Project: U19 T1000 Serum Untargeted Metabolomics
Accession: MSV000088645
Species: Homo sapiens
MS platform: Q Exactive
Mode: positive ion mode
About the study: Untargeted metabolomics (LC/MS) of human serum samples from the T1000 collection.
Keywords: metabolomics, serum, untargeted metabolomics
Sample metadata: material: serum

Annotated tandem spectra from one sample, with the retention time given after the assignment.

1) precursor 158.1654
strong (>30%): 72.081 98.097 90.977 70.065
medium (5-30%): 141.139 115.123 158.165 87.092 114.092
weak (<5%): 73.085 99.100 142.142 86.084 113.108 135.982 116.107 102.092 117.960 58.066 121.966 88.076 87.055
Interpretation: Likely formula C8H19N3 ([M+H]+, ion C8H20N3+). Retention 8.3 min.
Possible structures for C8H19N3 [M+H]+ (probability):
  1,4,7-Triazacycloundecane, C1CCNCCNCCNC1, p=0.50
  1,4,8-triazacycloundecane, C1CNCCCNCCNC1, p=0.05
  something else, p=0.45
Annotated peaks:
  158.165: C8H20N3+ (precursor)
  141.139: C8H17N2+ (NH3 lost)
  115.123: C6H15N2+ (C2H5N lost)
  98.097: C6H12N+ (C2H8N2 lost)
  87.092: C4H11N2+ (C4H9N lost)
  72.081: C4H10N+ (C4H10N2 lost)
  70.065: C4H8N+ (C4H12N2 lost)

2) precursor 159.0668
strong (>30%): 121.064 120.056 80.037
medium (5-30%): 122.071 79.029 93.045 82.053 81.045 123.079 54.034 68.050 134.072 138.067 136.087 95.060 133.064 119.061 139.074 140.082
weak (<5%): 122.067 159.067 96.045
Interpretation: Formula only (level 4): ion C8H7N4+; adduct uncertain. Retention 8.0 min.
Annotated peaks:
  159.067: C8H7N4+ (precursor)
  120.056: C6H6N3+ (C2HN lost)
  119.061: C7H7N2+ (CN2 lost)
  93.045: C5H5N2+ (C3H2N2 lost)
  81.045: C4H5N2+ (C4H2N2 lost)
  80.037: C4H4N2+•
  79.029: C4H3N2+ (C4H4N2 lost)
  54.034: C3H4N+

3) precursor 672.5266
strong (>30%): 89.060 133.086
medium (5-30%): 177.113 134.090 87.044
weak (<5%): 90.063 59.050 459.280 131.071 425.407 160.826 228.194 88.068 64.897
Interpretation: Likely formula C34H70O11 ([M+NH4]+, ion C34H74NO11+). Retention 6.5 min.
Possible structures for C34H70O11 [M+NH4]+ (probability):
  CCCCCCCCCCCCCCOCCOCCOCCOCCOCCOCCOCCOCCOCCOCCO, p=0.28
  CCCCCCCCCCCCC(C)OCCOCCOCCOCCOCCOCCOCCOCCOCCOCCO (in silico), p=0.05
  something else, p=0.67
Annotated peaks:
  177.113: C8H17O4+
  133.086: C6H13O3+
  89.060: C4H9O2+
  87.044: C4H7O2+
  59.050: C3H7O+

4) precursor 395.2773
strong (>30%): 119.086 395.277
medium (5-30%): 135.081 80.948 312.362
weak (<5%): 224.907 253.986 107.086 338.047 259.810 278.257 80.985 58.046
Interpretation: Likely formula C21H40O5 ([M+Na]+, ion C21H40NaO5+). This ion alone may not settle the call. Retention 5.6 min.
Annotated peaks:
  395.277: C21H40NaO5+ (precursor)
  135.081: C9H11O+
  119.086: C9H11+
  107.086: C8H11+

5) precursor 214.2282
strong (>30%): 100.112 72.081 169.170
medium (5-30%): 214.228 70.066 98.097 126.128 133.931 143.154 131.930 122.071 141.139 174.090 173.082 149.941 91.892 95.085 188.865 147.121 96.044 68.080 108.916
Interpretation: Likely formula C12H27N3 ([M+H]+, ion C12H28N3+). Retention 7.0 min.
Annotated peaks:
  214.228: C12H28N3+ (precursor)
  169.170: C10H21N2+ (C2H7N lost)
  143.154: C8H19N2+ (C4H9N lost)
  141.139: C8H17N2+ (C4H11N lost)
  126.128: C8H16N+ (C4H12N2 lost)
  100.112: C6H14N+
  98.097: C6H12N+
  95.085: C7H11+
  72.081: C4H10N+
  70.066: C4H8N+

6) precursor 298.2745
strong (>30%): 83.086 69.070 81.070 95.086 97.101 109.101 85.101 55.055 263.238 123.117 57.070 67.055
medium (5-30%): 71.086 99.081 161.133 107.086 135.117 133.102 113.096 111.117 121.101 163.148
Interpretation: The ion is C18H36NO2+. Retention 5.5 min.
Annotated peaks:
  263.238: C18H31O+ (H2O + NH3 lost)
  163.148: C12H19+
  161.133: C12H17+
  135.117: C10H15+
  133.102: C10H13+
  123.117: C9H15+
  121.101: C9H13+
  113.096: C7H13O+
  111.117: C8H15+
  109.101: C8H13+
  107.086: C8H11+
  99.081: C6H11O+
  97.101: C7H13+
  95.086: C7H11+
  85.101: C6H13+
  83.086: C6H11+
  81.070: C6H9+
  71.086: C5H11+
  69.070: C5H9+
  67.055: C5H7+
  57.070: C4H9+
  55.055: C4H7+

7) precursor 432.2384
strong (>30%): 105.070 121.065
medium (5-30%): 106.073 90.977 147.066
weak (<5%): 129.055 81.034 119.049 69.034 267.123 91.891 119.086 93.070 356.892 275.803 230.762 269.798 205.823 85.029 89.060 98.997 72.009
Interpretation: Likely formula C24H30O6 ([M+NH4]+, ion C24H34NO6+). Retention 4.5 min.
Annotated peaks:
  147.066: C6H11O4+
  129.055: C6H9O3+
  121.065: C8H9O+
  119.049: C8H7O+
  105.070: C8H9+
  81.034: C5H5O+

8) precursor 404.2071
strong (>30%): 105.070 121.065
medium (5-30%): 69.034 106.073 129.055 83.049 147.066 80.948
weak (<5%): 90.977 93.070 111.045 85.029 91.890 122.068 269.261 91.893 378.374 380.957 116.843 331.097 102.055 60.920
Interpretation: Likely formula C22H26O6 ([M+NH4]+, ion C22H30NO6+). Retention 4.5 min.
Possible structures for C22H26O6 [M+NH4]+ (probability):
  Cc1ccc(C2OC3COC(c4ccc(C)cc4)OC3C(C(O)CO)O2)cc1, p=0.47
  Cc1ccc(C2OCC(C(O)C(O)C3COC(c4ccc(C)cc4)O3)O2)cc1, p=0.09
  Cc1ccccc1C1OC2COC(c3ccccc3C)OC2C(C(O)CO)O1, p=0.04
  Cc1ccc(C2OCC(C3OC(c4ccc(C)cc4)OC3C(O)CO)O2)cc1, p=0.03
  something else, p=0.37
Annotated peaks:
  147.066: C6H11O4+
  129.055: C6H9O3+
  121.065: C8H9O+
  105.070: C8H9+
  93.070: C7H9+
  83.049: C5H7O+
  69.034: C4H5O+

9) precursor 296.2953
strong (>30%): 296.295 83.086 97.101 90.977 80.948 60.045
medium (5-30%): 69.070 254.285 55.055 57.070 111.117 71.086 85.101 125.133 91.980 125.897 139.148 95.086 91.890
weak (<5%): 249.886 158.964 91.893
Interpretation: The ion is C19H38NO+. Retention 8.3 min.
Annotated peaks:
  296.295: C19H38NO+ (precursor)
  254.285: C17H36N+ (C2H2O lost)
  139.148: C10H19+
  125.133: C9H17+
  111.117: C8H15+
  97.101: C7H13+
  95.086: C7H11+
  85.101: C6H13+
  83.086: C6H11+
  71.086: C5H11+
  69.070: C5H9+
  60.045: C2H6NO+
  57.070: C4H9+
  55.055: C4H7+

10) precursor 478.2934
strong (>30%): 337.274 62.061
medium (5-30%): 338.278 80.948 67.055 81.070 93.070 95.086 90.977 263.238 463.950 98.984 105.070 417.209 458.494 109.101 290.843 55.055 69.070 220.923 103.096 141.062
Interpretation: lysophosphatidylethanolamine; LPE 18:2; C23H44NO7P; [M+H]+. Retention 5.1 min.
Annotated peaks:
  337.274: C21H37O3+
  263.238: C18H31O+
  109.101: C8H13+
  105.070: C8H9+
  98.984: H4O4P+
  95.086: C7H11+
  93.070: C7H9+
  81.070: C6H9+
  69.070: C5H9+
  67.055: C5H7+
  62.061: C2H8NO+
  55.055: C4H7+

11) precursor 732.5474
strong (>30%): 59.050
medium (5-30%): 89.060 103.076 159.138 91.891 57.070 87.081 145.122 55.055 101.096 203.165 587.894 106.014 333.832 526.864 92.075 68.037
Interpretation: Likely formula C36H74O13 ([M+NH4]+, ion C36H78NO13+). Retention 5.3 min.
Annotated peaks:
  203.165: C11H23O3+
  159.138: C9H19O2+
  145.122: C8H17O2+
  103.076: C5H11O2+
  101.096: C6H13O+
  89.060: C4H9O2+
  87.081: C5H11O+
  59.050: C3H7O+
  57.070: C4H9+
  55.055: C4H7+
